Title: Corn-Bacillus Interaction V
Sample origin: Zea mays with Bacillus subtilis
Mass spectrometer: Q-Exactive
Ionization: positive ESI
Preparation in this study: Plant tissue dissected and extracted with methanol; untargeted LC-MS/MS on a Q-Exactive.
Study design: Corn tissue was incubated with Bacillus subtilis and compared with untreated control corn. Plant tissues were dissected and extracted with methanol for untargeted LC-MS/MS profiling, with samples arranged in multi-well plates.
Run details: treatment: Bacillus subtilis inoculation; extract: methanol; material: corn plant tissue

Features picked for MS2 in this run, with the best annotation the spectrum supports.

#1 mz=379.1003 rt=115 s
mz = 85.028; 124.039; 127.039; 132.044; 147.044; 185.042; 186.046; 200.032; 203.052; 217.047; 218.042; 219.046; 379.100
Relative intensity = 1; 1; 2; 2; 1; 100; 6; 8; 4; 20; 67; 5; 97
assignment = -; -; -; -; -; C6H10NaO5+; -; -; -; C10H10NaO4+; C8H10O7+•; -; C16H20NaO9+ (precursor)
Call: C16H20NaO9+; most likely C16H20O9 as [M+Na]+. No structure assigned. Estimated probability 0.97.
Ranked candidates for C16H20O9 [M+Na]+: Feruloyl Hexoside, COc1cc(C=CC(=O)OC2OC(CO)C(O)C(O)C2O)ccc1O, p=0.12; COc1ccc(C=CC(=O)OC2OC(CO)C(O)C(O)C2O)cc1O, p=0.03; none of these, p=0.85

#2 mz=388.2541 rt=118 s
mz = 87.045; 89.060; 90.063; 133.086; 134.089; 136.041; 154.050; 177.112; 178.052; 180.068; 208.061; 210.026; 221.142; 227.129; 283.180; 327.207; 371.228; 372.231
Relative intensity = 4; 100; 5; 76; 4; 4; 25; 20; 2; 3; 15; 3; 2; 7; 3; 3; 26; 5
assignment = -; C4H9O2+; -; C6H13O3+; -; -; C7H8NO3+; C8H17O4+; -; -; -; -; -; -; -; -; C16H35O9+ (NH3 lost); -
Call: The ion is C16H38NO9+. Class: Organooxygen compounds. Estimated probability 0.98.

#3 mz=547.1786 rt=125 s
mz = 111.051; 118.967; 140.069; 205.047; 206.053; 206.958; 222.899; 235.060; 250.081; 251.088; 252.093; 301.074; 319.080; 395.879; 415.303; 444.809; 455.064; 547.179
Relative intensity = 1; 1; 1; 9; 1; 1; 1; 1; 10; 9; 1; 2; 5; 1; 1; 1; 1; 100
assignment = -; -; -; C9H10NaO4+; -; -; -; C12H11O5+; C11H15NaO5+•; C11H16NaO5+; -; -; C14H16NaO7+; -; -; -; -; C25H32NaO12+ (precursor)
Call: C25H32NaO12+; most likely C25H32O12 as [M+Na]+. No structure assigned. Estimated probability 0.94.
